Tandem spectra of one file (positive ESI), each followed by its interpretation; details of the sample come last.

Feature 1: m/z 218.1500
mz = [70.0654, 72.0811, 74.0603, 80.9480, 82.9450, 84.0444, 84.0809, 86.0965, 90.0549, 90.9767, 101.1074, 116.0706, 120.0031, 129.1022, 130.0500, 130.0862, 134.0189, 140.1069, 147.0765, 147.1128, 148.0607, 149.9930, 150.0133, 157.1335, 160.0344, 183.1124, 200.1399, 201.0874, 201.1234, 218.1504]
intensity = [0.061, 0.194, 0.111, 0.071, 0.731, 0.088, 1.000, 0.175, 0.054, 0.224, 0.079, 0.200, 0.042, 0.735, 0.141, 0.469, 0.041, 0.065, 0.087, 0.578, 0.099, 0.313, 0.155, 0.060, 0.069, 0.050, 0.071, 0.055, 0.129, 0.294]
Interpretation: Ion formula C9H20N3O3+; adduct and structure open. Likely class: Carboxylic acids and derivatives. Confidence 0.99. tR 0.3 min.
Assigned peaks: 70.0654 C4H8N+; 72.0811 C4H10N+; 74.0603 C3H8NO+; 84.0444 C4H6NO+; 84.0809 C5H10N+; 86.0965 C5H12N+; 90.0549 C3H8NO2+; 101.1074 C5H13N2+; 116.0706 C5H10NO2+; 129.1022 C6H13N2O+; 130.0500 C5H8NO3+; 130.0862 C6H12NO2+; 140.1069 C8H14NO+; 147.0765 C5H11N2O3+; 147.1128 C6H15N2O2+; 157.1335 C8H17N2O+; 183.1124 C9H15N2O2+; 200.1399 C9H18N3O2+; 201.1234 C9H17N2O3+; 218.1504 C9H20N3O3+ (precursor)

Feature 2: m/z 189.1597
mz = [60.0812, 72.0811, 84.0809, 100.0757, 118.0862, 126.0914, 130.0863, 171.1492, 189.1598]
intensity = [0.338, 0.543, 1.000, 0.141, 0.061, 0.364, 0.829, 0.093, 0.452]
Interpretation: Ion formula C9H21N2O2+; adduct and structure open. Likely class: Carboxylic acids and derivatives. Confidence 1.00. tR 0.3 min.
Assigned peaks: 60.0812 C3H10N+; 72.0811 C4H10N+; 84.0809 C5H10N+; 100.0757 C5H10NO+; 118.0862 C5H12NO2+; 126.0914 C7H12NO+; 130.0863 C6H12NO2+; 171.1492 C9H19N2O+; 189.1598 C9H21N2O2+ (precursor)

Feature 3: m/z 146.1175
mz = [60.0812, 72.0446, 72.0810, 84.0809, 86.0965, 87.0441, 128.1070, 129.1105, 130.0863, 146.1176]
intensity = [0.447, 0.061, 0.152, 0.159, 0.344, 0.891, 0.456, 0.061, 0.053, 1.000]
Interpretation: Ion formula C7H16NO2+; adduct and structure open. Confidence 1.00. tR 0.3 min.
Assigned peaks: 60.0812 C3H10N+; 72.0446 C3H6NO+; 72.0810 C4H10N+; 84.0809 C5H10N+; 86.0965 C5H12N+; 87.0441 C4H7O2+; 128.1070 C7H14NO+; 130.0863 C6H12NO2+; 146.1176 C7H16NO2+ (precursor)

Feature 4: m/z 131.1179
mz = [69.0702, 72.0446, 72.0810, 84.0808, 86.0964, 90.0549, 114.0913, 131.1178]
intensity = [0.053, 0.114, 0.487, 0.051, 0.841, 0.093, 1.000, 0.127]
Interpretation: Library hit: N-acetylputrescine; C6H14N2O; [M+H]+; CC(=O)NCCCCN. Regioisomers cannot be ruled out by MS2. Belongs to Organic acids and derivatives / Carboximidic acids and derivatives. tR 0.3 min.
Assigned peaks: 72.0446 C3H6NO+; 72.0810 C4H10N+ (*CCCCN); 84.0808 C5H10N+; 86.0964 C5H12N+; 114.0913 C6H12NO+; 131.1178 C6H15N2O+ (precursor)

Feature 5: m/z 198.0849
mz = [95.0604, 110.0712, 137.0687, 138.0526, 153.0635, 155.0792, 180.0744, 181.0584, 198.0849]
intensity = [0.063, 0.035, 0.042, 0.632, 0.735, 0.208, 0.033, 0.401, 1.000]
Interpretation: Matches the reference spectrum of Citrulline. Formula C6H13N3O3, ion [M+Na]+, structure C(N)(CCCNC(N)=O)C(=O)O. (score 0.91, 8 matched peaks). tR 0.3 min.
Assigned peaks: 137.0687 C5H10N2NaO+; 138.0526 C5H9NNaO2+; 153.0635 C5H10N2NaO2+; 155.0792 C5H12N2NaO2+; 180.0744 C6H11N3NaO2+; 181.0584 C6H10N2NaO3+; 198.0849 C6H13N3NaO3+ (precursor)

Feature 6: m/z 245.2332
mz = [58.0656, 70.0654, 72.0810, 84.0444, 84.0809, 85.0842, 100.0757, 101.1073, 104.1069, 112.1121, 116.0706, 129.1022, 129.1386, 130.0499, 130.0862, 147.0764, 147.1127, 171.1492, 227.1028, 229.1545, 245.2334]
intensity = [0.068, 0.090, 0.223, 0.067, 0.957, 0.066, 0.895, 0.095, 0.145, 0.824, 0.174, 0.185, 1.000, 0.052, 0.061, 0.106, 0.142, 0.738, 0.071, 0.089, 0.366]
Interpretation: Tentative: N1-acetylspermine (C12H28N4O, [M+H]+), CC(O)=NCCCNCCCCNCCCN, or a close isomer. (Carboxylic acids and derivatives). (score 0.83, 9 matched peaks). tR 0.3 min.
Assigned peaks: 58.0656 C3H8N+; 70.0654 C4H8N+; 72.0810 C4H10N+; 84.0809 C5H10N+; 100.0757 C5H10NO+; 112.1121 C7H14N+; 129.1386 C7H17N2+; 171.1492 C9H19N2O+; 245.2334 C12H29N4O+ (precursor)

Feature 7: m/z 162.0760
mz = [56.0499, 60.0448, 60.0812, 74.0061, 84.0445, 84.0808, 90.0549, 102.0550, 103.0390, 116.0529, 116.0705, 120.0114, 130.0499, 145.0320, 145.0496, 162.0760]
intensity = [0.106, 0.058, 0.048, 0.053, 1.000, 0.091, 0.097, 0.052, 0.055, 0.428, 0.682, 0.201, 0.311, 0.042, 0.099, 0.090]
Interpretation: Ion formula C6H12NO4+; adduct and structure open. Likely class: Carboxylic acids and derivatives. May be an in-source fragment. Confidence 1.00. tR 0.3 min.
Assigned peaks: 56.0499 C3H6N+; 60.0448 C2H6NO+; 60.0812 C3H10N+; 84.0445 C4H6NO+; 84.0808 C5H10N+; 90.0549 C3H8NO2+; 102.0550 C4H8NO2+; 103.0390 C4H7O3+; 116.0705 C5H10NO2+; 130.0499 C5H8NO3+; 145.0496 C6H9O4+; 162.0760 C6H12NO4+ (precursor)

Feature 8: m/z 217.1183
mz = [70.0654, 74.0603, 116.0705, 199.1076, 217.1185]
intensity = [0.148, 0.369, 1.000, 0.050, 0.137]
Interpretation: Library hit: H-thr-pro-oh; C9H16N2O4; [M+H]+; CC(O)C(N)C(=O)N1CCCC1C(=O)O. tR 0.3 min.
Assigned peaks: 70.0654 C4H8N+ pyrrolinium (proline/pyrrolidine immonium); 74.0603 C3H8NO+; 116.0705 C5H10NO2+ (*N1CCCC1C(=O)O); 199.1076 C9H15N2O3+; 217.1185 C9H17N2O4+ (precursor)

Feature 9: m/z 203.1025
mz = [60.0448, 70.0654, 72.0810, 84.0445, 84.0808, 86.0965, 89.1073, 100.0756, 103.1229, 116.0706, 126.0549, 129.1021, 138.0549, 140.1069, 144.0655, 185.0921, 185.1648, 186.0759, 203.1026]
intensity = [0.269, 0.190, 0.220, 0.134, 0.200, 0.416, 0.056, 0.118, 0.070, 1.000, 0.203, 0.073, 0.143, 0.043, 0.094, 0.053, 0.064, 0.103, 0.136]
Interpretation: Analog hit: H-thr-pro-oh | CC(O)C(N)C(=O)N1CCCC1C(=O)O | [M+H]+ | delta -14.0157 | -CH2. So [M+H]+ of C8H14N2O4. The scaffold is a hypothesis. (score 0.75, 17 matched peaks). tR 0.3 min.
Assigned peaks: 60.0448 C2H6NO+; 70.0654 C4H8N+; 72.0810 C4H10N+; 84.0445 C4H6NO+; 84.0808 C5H10N+; 86.0965 C5H12N+; 100.0756 C5H10NO+; 116.0706 C5H10NO2+; 126.0549 C6H8NO2+; 129.1021 C6H13N2O+; 144.0655 C6H10NO3+; 185.0921 C8H13N2O3+; 203.1026 C8H15N2O4+ (precursor)

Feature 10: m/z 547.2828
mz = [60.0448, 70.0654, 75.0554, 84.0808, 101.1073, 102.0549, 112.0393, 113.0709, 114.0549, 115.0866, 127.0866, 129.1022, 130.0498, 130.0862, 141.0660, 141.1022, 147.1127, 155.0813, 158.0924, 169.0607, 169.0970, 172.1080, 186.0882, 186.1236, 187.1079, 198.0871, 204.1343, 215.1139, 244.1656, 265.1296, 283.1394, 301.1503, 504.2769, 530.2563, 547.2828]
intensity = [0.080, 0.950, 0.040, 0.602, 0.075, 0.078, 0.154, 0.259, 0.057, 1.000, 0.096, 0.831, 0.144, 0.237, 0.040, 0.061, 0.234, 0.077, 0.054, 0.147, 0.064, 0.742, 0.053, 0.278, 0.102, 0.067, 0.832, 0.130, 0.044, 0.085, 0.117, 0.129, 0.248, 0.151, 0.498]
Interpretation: Level 4: C21H38N8O9 | [M+H]+. tR 0.3 min.
Assigned peaks: 60.0448 C2H6NO+; 70.0654 C4H8N+; 75.0554 C2H7N2O+; 84.0808 C5H10N+; 101.1073 C5H13N2+; 102.0549 C4H8NO2+; 112.0393 C5H6NO2+; 113.0709 C5H9N2O+; 114.0549 C5H8NO2+; 115.0866 C5H11N2O+; 127.0866 C6H11N2O+; 129.1022 C6H13N2O+; 130.0498 C5H8NO3+; 130.0862 C6H12NO2+; 141.0660 C6H9N2O2+; 141.1022 C7H13N2O+; 147.1127 C6H15N2O2+; 155.0813 C7H11N2O2+; 158.0924 C6H12N3O2+; 169.0607 C7H9N2O3+; 169.0970 C8H13N2O2+; 172.1080 C7H14N3O2+; 186.0882 C7H12N3O3+; 186.1236 C8H16N3O2+; 187.1079 C8H15N2O3+; 198.0871 C8H12N3O3+; 204.1343 C8H18N3O3+; 215.1139 C8H15N4O3+; 244.1656 C11H22N3O3+; 265.1296 C12H17N4O3+; 504.2769 C20H38N7O8+; 530.2563 C21H36N7O9+; 547.2828 C21H39N8O9+ (precursor)

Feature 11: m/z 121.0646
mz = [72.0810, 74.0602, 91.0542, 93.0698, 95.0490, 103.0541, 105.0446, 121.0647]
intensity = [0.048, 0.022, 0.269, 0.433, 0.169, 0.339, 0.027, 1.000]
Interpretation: Ion formula C8H9O+; adduct and structure open. Confidence 1.00. tR 0.3 min.
Assigned peaks: 91.0542 C7H7+; 93.0698 C7H9+; 95.0490 C6H7O+; 103.0541 C8H7+; 121.0647 C8H9O+ (precursor)

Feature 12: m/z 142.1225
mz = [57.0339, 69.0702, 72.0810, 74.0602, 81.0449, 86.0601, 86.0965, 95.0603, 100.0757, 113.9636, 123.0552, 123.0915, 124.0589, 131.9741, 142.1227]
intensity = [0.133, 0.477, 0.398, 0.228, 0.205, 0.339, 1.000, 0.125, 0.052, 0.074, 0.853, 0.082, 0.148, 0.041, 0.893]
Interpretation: Ion formula C8H16NO+; adduct and structure open. Confidence 0.99. tR 0.4 min.
Assigned peaks: 57.0339 C3H5O+; 69.0702 C5H9+; 72.0810 C4H10N+; 74.0602 C3H8NO+; 86.0601 C4H8NO+; 86.0965 C5H12N+; 100.0757 C5H10NO+; 142.1227 C8H16NO+ (precursor)

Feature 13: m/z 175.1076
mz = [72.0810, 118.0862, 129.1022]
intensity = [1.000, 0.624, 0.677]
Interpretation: [M+H]+ of Gly-Val (C7H14N2O3); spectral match. CC(C)C(N=C(O)CN)C(=O)O The spectrum does not separate it from CC(CC(N)=O)NC(C)C(=O)O. tR 0.4 min.
Assigned peaks: 72.0810 C4H10N+; 118.0862 C5H12NO2+; 129.1022 C6H13N2O+

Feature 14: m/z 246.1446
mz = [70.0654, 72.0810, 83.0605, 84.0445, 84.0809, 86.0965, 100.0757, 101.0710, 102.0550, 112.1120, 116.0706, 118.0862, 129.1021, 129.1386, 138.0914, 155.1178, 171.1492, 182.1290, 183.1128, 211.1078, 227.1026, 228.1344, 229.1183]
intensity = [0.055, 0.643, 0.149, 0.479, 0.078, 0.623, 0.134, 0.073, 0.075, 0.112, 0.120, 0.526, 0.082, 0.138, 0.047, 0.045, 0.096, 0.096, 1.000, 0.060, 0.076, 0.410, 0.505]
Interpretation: C10H20N3O4+; most likely C10H19N3O4 as [M+H]+. No structure assigned. Likely class: Carboxylic acids and derivatives. Confidence 0.98. tR 0.4 min.
Ranked candidates for C10H19N3O4 [M+H]+: 14% Glutaminyl-Valine, CC(C)C(NC(=O)C(N)CCC(N)=O)C(=O)O; 86% other
Assigned peaks: 70.0654 C4H8N+; 72.0810 C4H10N+; 83.0605 C4H7N2+; 84.0445 C4H6NO+; 84.0809 C5H10N+; 86.0965 C5H12N+; 100.0757 C5H10NO+; 101.0710 C4H9N2O+; 102.0550 C4H8NO2+; 112.1120 C7H14N+; 116.0706 C5H10NO2+; 118.0862 C5H12NO2+; 129.1021 C6H13N2O+; 129.1386 C7H17N2+; 138.0914 C8H12NO+; 155.1178 C8H15N2O+; 171.1492 C9H19N2O+; 182.1290 C9H16N3O+; 183.1128 C9H15N2O2+; 211.1078 C10H15N2O3+; 228.1344 C10H18N3O3+; 229.1183 C10H17N2O4+

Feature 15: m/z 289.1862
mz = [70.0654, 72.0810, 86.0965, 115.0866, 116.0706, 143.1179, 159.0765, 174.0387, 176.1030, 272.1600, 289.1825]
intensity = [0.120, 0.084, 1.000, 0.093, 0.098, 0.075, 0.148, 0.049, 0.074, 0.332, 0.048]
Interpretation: C12H25N4O4+; most likely C12H24N4O4 as [M+H]+. No structure assigned. Likely class: Carboxylic acids and derivatives. Confidence 0.97. tR 0.4 min.
Ranked candidates for C12H24N4O4 [M+H]+: 16% CC(C)CC(N)C(=O)NC(CCCNC(N)=O)C(=O)O (in silico); 84% other
Assigned peaks: 70.0654 C4H8N+; 72.0810 C4H10N+; 86.0965 C5H12N+; 115.0866 C5H11N2O+; 116.0706 C5H10NO2+; 143.1179 C7H15N2O+; 159.0765 C6H11N2O3+; 176.1030 C6H14N3O3+; 272.1600 C12H22N3O4+

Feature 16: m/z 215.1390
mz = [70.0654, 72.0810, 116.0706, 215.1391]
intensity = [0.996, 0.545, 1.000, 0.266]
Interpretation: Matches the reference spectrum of Valylproline. Formula C10H18N2O3, ion [M+H]+, structure CC(C)C(N)C(=O)N1CCCC1C(=O)O. Class: Organic acids and derivatives / Carboxylic acids and derivatives. tR 0.4 min.
Assigned peaks: 70.0654 C4H8N+ pyrrolinium (proline/pyrrolidine immonium); 72.0810 C4H10N+ valine immonium; 116.0706 C5H10NO2+ (*N1CCCC1C(=O)O); 215.1391 C10H19N2O3+ (precursor)

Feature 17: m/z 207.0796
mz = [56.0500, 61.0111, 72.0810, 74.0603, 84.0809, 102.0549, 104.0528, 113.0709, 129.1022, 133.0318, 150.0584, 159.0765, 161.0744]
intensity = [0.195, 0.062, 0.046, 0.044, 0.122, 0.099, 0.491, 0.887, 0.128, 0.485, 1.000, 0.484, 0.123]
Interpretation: [M+H]+, C7H14N2O3S, CSCCC(NC(=O)CN)C(=O)O, Glycyl-dl-methionine [level 2]. tR 0.4 min.
Assigned peaks: 56.0500 C3H6N+; 61.0111 C2H5S+; 72.0810 C4H10N+; 74.0603 C3H8NO+; 84.0809 C5H10N+; 102.0549 C4H8NO2+; 104.0528 C4H10NS+; 113.0709 C5H9N2O+; 129.1022 C6H13N2O+; 133.0318 C5H9O2S+ (*C(CCSC)C(=O)O); 150.0584 C5H12NO2S+ (*NC(CCSC)C(=O)O); 159.0765 C6H11N2O3+; 161.0744 C6H13N2OS+

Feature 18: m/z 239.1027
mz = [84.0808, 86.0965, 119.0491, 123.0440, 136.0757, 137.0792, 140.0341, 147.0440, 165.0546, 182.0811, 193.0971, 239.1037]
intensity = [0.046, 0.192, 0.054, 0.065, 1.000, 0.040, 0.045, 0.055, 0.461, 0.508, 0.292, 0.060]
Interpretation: Level 2: Gly-Tyr | C11H14N2O4 | [M+H]+ | NCC(O)=NC(Cc1ccc(O)cc1)C(=O)O. tR 0.4 min.
Assigned peaks: 84.0808 C5H10N+; 86.0965 C5H12N+; 119.0491 C8H7O+; 123.0440 C7H7O2+; 136.0757 C8H10NO+ tyrosine immonium; 140.0341 C6H6NO3+; 147.0440 C9H7O2+; 165.0546 C9H9O3+ (*C(Cc1ccc(O)cc1)C(=O)O); 182.0811 C9H12NO3+; 193.0971 C10H13N2O2+; 239.1037 C11H15N2O4+ (precursor)

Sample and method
Sample origin: Homo sapiens
MS platform: Q Exactive
Preparation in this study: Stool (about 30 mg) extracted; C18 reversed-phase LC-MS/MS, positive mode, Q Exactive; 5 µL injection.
Material: feces
Clinical group: inflammatory bowel disease
Method: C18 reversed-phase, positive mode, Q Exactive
Study: SEED - Hyperbaric
Tags: stool
